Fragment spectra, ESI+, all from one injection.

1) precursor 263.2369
large, 25-100%: 263.2370 [C18H31O+ precursor],245.2266 [C18H29+ loss of H2O],109.1014 [C8H13+],95.0857 [C7H11+],81.0702 [C6H9+]. small, 0-25%: 175.1485 [C13H19+ loss of C5H12O],165.1640 [C12H21+ loss of C6H10O],163.1483 [C12H19+],161.1328 [C12H17+],151.1484 [C11H19+],149.1327 [C11H17+],147.1170 [C11H15+],137.1327 [C10H17+],135.1169 [C10H15+],133.1013 [C10H13+],123.1170 [C9H15+],121.1013 [C9H13+],119.0857 [C9H11+],107.0856 [C8H11+],93.0701 [C7H9+],83.0858 [C6H11+],79.0545 [C6H7+].
ID: The ion is C18H31O+. Likely class: Fatty Acyls. Eluted at 333 s.

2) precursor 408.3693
large, 25-100%: 391.3424 [C22H47O5+ loss of NH3],195.1229 [C8H19O5+],133.0860,89.0599,85.1014 [C6H13+]. small, 0-25%: 209.1023,177.1124,163.0967 [C7H15O4+],151.0967 [C6H15O4+],127.1482,113.1326,107.0704 [C4H11O3+],103.0391 [C4H7O3+],99.1170 [C7H15+],87.0442 [C4H7O2+],85.0650 [C5H9O+],83.0858.
ID: C22H50NO5+; most likely C22H46O5 as [M+NH4]+. No structure assigned. Eluted at 334 s.
Structure candidates for C22H46O5 [M+NH4]+, most likely first: 0.41 2-[2-[2-(2-tetradecoxyethoxy)ethoxy]ethoxy]ethanol, CCCCCCCCCCCCCCOCCOCCOCCOCCO; 0.59 other

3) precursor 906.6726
large, 25-100%: 133.0860 [C6H13O3+],89.0598 [C4H9O2+]. small, 0-25%: 906.6799 [C45H96NO16+ precursor],447.3447,299.2939,177.1122 [C8H17O4+],175.0968,131.0704 [C6H11O3+],117.0910 [C6H13O2+],111.1167,99.1173,97.1011 [C7H13+],87.0442 [C4H7O2+],85.1014 [C6H13+].
ID: C45H96NO16+; most likely C45H92O16 as [M+NH4]+. No structure assigned. Eluted at 346 s.
Structure candidates for C45H92O16 [M+NH4]+, most likely first: 0.22 CCCCCCCCCCCCCCCOCCOCCOCCOCCOCCOCCOCCOCCOCCOCCOCCOCCOCCOCCOCCO; 0.78 other

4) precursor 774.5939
large, 25-100%: 133.0860 [C6H13O3+],89.0599 [C4H9O2+]. small, 0-25%: 757.5656 [C39H81O13+ loss of NH3],447.3472,343.3209,299.2941 [C19H39O2+],221.1389,211.2421,177.1123 [C8H17O4+],175.0969,161.1174,136.1123,131.0704 [C6H11O3+],117.0911 [C6H13O2+],111.1170,111.0917,97.1013 [C7H13+],87.0442 [C4H7O2+],85.1014 [C6H13+],83.0857 [C6H11+].
ID: C39H84NO13+; most likely C39H80O13 as [M+NH4]+. No structure assigned. Likely class: Organooxygen compounds. Eluted at 348 s.
Structure candidates for C39H80O13 [M+NH4]+, most likely first: 0.49 CCCCCCCCCCCCCCCOCCOCCOCCOCCOCCOCCOCCOCCOCCOCCOCCOCCO; 0.51 other

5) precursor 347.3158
large, 25-100%: 151.0965 [C6H15O4+],89.0599. small, 0-25%: 133.0859,107.0702 [C4H11O3+],85.1014 [C6H13+],83.0858.
ID: The ion is C20H43O4+. Likely class: Organooxygen compounds. Eluted at 346 s.

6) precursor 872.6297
large, 25-100%: 309.2782 [C20H37O2+]. small, 0-25%: 872.6403 [C44H90NO15+ precursor],353.3053,320.1616,177.1121 [C8H17O4+],133.0860 [C6H13O3+],89.0598 [C4H9O2+],87.0441,81.0700.
ID: C44H90NO15+; most likely C44H86O15 as [M+NH4]+. No structure assigned. Eluted at 347 s.
Structure candidates for C44H86O15 [M+NH4]+, most likely first: 0.20 CCCCCCCCC=CCCCCCCCC(=O)OCCOCCOCCOCCOCCOCCOCCOCCOCCOCCOCCOCCOCCO (in silico); 0.80 other

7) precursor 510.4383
large, 25-100%: 283.1748 [C12H27O7+],133.0860,89.0598,85.1014 [C6H13+]. small, 0-25%: 510.4409 [C27H60NO7+ precursor],493.4101 [C27H57O7+ loss of NH3],465.3788 [C25H53O7+ loss of C2H7N],447.3472,315.2887,271.2628,239.1489 [C10H23O6+],221.1391,195.1228 [C8H19O5+],177.1123,127.1480,117.0911,113.1325,111.1170,99.1169 [C7H15+],97.1014,87.0442 [C4H7O2+],83.0857.
ID: C27H60NO7+; most likely C27H56O7 as [M+NH4]+. No structure assigned. Likely class: Organooxygen compounds. Eluted at 338 s.
Structure candidates for C27H56O7 [M+NH4]+, most likely first: 0.50 CCCCCCCCCCCCCCCOCCOCCOCCOCCOCCOCCO; 0.50 other

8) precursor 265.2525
large, 25-100%: 265.2525 [C18H33O+ precursor],247.2422 [C18H31+ loss of H2O],97.1013 [C7H13+],95.0856 [C7H11+],83.0858 [C6H11+],81.0701 [C6H9+]. small, 0-25%: 165.1640 [C12H21+],163.1481 [C12H19+],151.1482 [C11H19+],149.1328 [C11H17+],137.1328 [C10H17+],135.1169 [C10H15+],123.1169 [C9H15+],121.1014 [C9H13+],111.1170 [C8H15+],111.0806 [C7H11O+],109.1013 [C8H13+],107.0857 [C8H11+],97.0650 [C6H9O+],93.0700 [C7H9+],85.1014 [C6H13+],79.0545 [C6H7+].
ID: The ion is C18H33O+. Likely class: Fatty Acyls. Eluted at 342 s.

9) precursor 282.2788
large, 25-100%: 282.2788 [C18H36NO+ precursor],265.2524 [C18H33O+ loss of NH3],247.2421 [C18H31+ loss of H2O + NH3],135.1169 [C10H15+],97.1013 [C7H13+],95.0856 [C7H11+],83.0857 [C6H11+],81.0701 [C6H9+]. small, 0-25%: 163.1483,149.1326 [C11H17+],128.1071 [C7H14NO+],125.0962 [C8H13O+],123.1169 [C9H15+],121.1013 [C9H13+],114.0914 [C6H12NO+],111.1169 [C8H15+],111.0805 [C7H11O+],109.1013 [C8H13+],107.0856 [C8H11+],100.0758 [C5H10NO+],97.0649 [C6H9O+],93.0700 [C7H9+].
ID: The ion is C18H36NO+. Likely class: Fatty Acyls. Possibly formed in the source. Eluted at 342 s.

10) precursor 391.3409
large, 25-100%: 195.1228 [C8H19O5+],133.0860,89.0598,85.1014 [C6H13+]. small, 0-25%: 391.3414 [C22H47O5+ precursor],177.1123,163.0967 [C7H15O4+],151.0966 [C6H15O4+],149.0236,107.0704 [C4H11O3+],103.0391 [C4H7O3+],99.1169 [C7H15+],87.0442 [C4H7O2+],85.0650 [C5H9O+],83.0857 [C6H11+].
ID: The ion is C22H47O5+. Likely class: Organooxygen compounds. Eluted at 335 s.

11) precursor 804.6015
large, 25-100%: 133.0860 [C6H13O3+],89.0598 [C4H9O2+]. small, 0-25%: 787.5814,532.4523,531.4473,447.3473,329.3049,285.2785 [C18H37O2+],221.1383 [C10H21O5+],179.1625,178.1593,177.1124 [C8H17O4+],175.0968,161.1172,131.0704 [C6H11O3+],117.0910 [C6H13O2+],116.0707,111.1169,97.1014 [C7H13+],87.0442 [C4H7O2+],85.1014 [C6H13+],83.0856 [C6H11+].
ID: C40H86NO14+; most likely C40H82O14 as [M+NH4]+. No structure assigned. Likely class: Organooxygen compounds. Eluted at 340 s.
Structure candidates for C40H82O14 [M+NH4]+, most likely first: 0.49 CCCCCCCCCCCCCCOCCOCCOCCOCCOCCOCCOCCOCCOCCOCCOCCOCCOCCO; 0.51 other

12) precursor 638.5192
large, 25-100%: 311.2938 [C20H39O2+],283.2628 [C18H35O2+],133.0859,97.1013 [C7H13+],89.0598. small, 0-25%: 621.4948 [C34H69O9+ loss of NH3],447.3475,371.2281 [C16H35O9+],339.3262 [C22H43O2+],284.2659,177.1122,157.1225 [C9H17O2+],125.1326 [C9H17+],123.1166 [C9H15+],117.0910 [C6H13O2+],111.1169 [C8H15+],109.1012 [C8H13+],95.0856 [C7H11+],87.0441 [C4H7O2+],85.1015 [C6H13+],83.0857 [C6H11+],81.0701 [C6H9+].
ID: C34H72NO9+; most likely C34H68O9 as [M+NH4]+. No structure assigned. Likely class: Organooxygen compounds. Eluted at 358 s.
Structure candidates for C34H68O9 [M+NH4]+, most likely first: 0.53 CCCCCCCCC=CCCCCCCCCOCCOCCOCCOCCOCCOCCOCCOCCO; 0.06 CCCCCCCCC=CCCCCCCCCC(O)COCCOCCOCCOCCOCCOCCOCCO; 0.41 other

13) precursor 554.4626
large, 25-100%: 133.0860,89.0598. small, 0-25%: 537.4364 [C29H61O8+ loss of NH3],447.3463,343.3213,327.2012 [C14H31O8+],299.2940,283.1749 [C12H27O7+],239.1491 [C10H23O6+],221.1385,177.1123,117.0911 [C6H13O2+],111.1169 [C8H15+],99.1170 [C7H15+],97.1013 [C7H13+],87.0442 [C4H7O2+],85.1014 [C6H13+],83.0857 [C6H11+].
ID: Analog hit: Polidocanol | CCCCCCCCCCCCOCCOCCOCCOCCOCCOCCOCCOCCOCCO | [M+NH4]+ | delta -46.0055 | -CH2O2. Formula C29H60O8, [M+NH4]+. The formula is firmer than the structure. Eluted at 350 s.

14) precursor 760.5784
large, 25-100%: 133.0860 [C6H13O3+],89.0598 [C4H9O2+]. small, 0-25%: 743.5514 [C38H79O13+ loss of NH3],447.3475,329.3055,285.2787 [C18H37O2+],283.1751,221.1385,177.1123 [C8H17O4+],161.1172,131.0703,117.0911 [C6H13O2+],111.1169,97.1013 [C7H13+],87.0442 [C4H7O2+],85.1014 [C6H13+],83.0858.
ID: C38H82NO13+; most likely C38H78O13 as [M+NH4]+. No structure assigned. Likely class: Organooxygen compounds. Eluted at 341 s.
Structure candidates for C38H78O13 [M+NH4]+, most likely first: 0.30 CCCCCCCCCCCCCCOCCOCCOCCOCCOCCOCCOCCOCCOCCOCCOCCOCCO; 0.70 other

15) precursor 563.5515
large, 25-100%: 282.2789 [C18H36NO+]. small, 0-25%: 265.2525 [C18H33O+],247.2422 [C18H31+],163.1484 [C12H19+],149.1327 [C11H17+],135.1169 [C10H15+],128.1071 [C7H14NO+],125.0962 [C8H13O+],123.1170 [C9H15+],121.1013 [C9H13+],114.0914 [C6H12NO+],111.1169 [C8H15+],111.0806 [C7H11O+],109.1013 [C8H13+],107.0856 [C8H11+],100.0759 [C5H10NO+],97.1013 [C7H13+],97.0649 [C6H9O+],95.0856 [C7H11+],93.0700 [C7H9+],83.0857 [C6H11+],81.0701 [C6H9+].
ID: The ion is C36H71N2O2+. Likely class: Fatty Acyls. Eluted at 342 s.

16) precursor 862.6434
large, 25-100%: 133.0860 [C6H13O3+],89.0598 [C4H9O2+]. small, 0-25%: 862.6367 [C43H92NO15+ precursor],845.6093,790.6753,447.3459,343.3199,299.2942 [C19H39O2+],221.1381,211.2425,177.1123 [C8H17O4+],175.0960,161.1175,131.0709 [C6H11O3+],117.0910 [C6H13O2+],111.1170,97.1014 [C7H13+],87.0442 [C4H7O2+],85.1013 [C6H13+],83.0857.
ID: C43H92NO15+; most likely C43H88O15 as [M+NH4]+. No structure assigned. Likely class: Organooxygen compounds. Eluted at 347 s.
Structure candidates for C43H88O15 [M+NH4]+, most likely first: 0.30 CCCCCCCCCCCCCCCOCCOCCOCCOCCOCCOCCOCCOCCOCCOCCOCCOCCOCCOCCO; 0.70 other

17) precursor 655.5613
large, 25-100%: 655.5615 [C38H75N2O6+ precursor],115.0867 [C5H11N2O+]. small, 0-25%: 383.3269 [C22H43N2O3+],369.3116 [C21H41N2O3+],366.3006 [C22H40NO3+],365.3165 [C22H41N2O2+],352.2849,351.3009 [C21H39N2O2+],347.3060 [C22H39N2O+],333.2901,159.0767,141.0658,133.0971,116.0707 [C5H10NO2+],97.0761.
ID: C38H75N2O6+; most likely C38H74N2O6 as [M+H]+. No structure assigned. Likely class: Carboxylic acids and derivatives. Eluted at 339 s.
Structure candidates for C38H74N2O6 [M+H]+, most likely first: 0.09 CC(C)CCCCCCCCCCCC(CC(=O)NC(CCCN)C(=O)O)OC(=O)CC(O)CCCCCCCCCCC(C)C (in silico); 0.03 CC(C)CCCCCCCCCCCC(O)CC(=O)NC(CCCNC(=O)CC(O)CCCCCCCCCCC(C)C)C(=O)O (in silico); 0.88 other

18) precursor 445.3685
large, 25-100%: 445.3699 [C29H49O3+ precursor],427.3578 [C29H47O2+ loss of H2O],385.3469 [C27H45O+ loss of C2H4O2],343.3362 [C25H43+],147.1169 [C11H15+],121.1013 [C9H13+],109.1013 [C8H13+],107.0856 [C8H11+],95.0856 [C7H11+],81.0701 [C6H9+]. small, 0-25%: 341.3209 [C25H41+],287.2001 [C19H27O2+],191.1066 [C12H15O2+],159.1169 [C12H15+],149.1327 [C11H17+],145.1013 [C11H13+],135.1168 [C10H15+],133.1012 [C10H13+],123.1169 [C9H15+],119.0855 [C9H11+],105.0699 [C8H9+],83.0857 [C6H11+].
ID: The ion is C29H49O3+. Eluted at 334 s.

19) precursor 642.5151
large, 25-100%: 133.0860 [C6H13O3+],115.0866,89.0598 [C4H9O2+]. small, 0-25%: 625.4878 [C33H69O10+ loss of NH3],415.2545 [C18H39O10+],370.3151,369.3107,352.3060,351.3011,343.3212 [C21H43O3+],299.2940 [C19H39O2+],283.1750,221.1383 [C10H21O5+],177.1122 [C8H17O4+],117.0910,116.0900,116.0709,111.1169,97.1012 [C7H13+],87.0442 [C4H7O2+],85.1013 [C6H13+],83.0857 [C6H11+].
ID: C33H72NO10+; most likely C33H68O10 as [M+NH4]+. No structure assigned. Likely class: Organooxygen compounds. Eluted at 349 s.
Structure candidates for C33H68O10 [M+NH4]+, most likely first: 0.51 CCCCCCCCCCCCCCCOCCOCCOCCOCCOCCOCCOCCOCCOCCO; 0.49 other

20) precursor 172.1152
large, 25-100%: 116.0530 [C5H10NS+ loss of C4H8]. small, 0-25%: 172.1155 [C9H18NS+ precursor],144.0813,109.1013,101.1157,100.1123 [C6H14N+ loss of C3H4S].
ID: C9H18NS+; most likely C9H17NS as [M+H]+. No structure assigned. Eluted at 337 s.
Structure candidates for C9H17NS [M+H]+, most likely first: 0.33 CC1=NC(CC(C)C)SC1C; 0.67 other

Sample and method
Species: Amycolatopsis
Instrument: Q-Exactive
Preparation in this study: Cell culture extracts analysed by LC-MS/MS on a Q-Exactive instrument.
Study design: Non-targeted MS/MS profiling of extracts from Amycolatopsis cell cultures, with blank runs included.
Material: cell culture extract
Method: Q-Exactive LC-MS/MS
Project: Amycolatopsis Extracts
Accession: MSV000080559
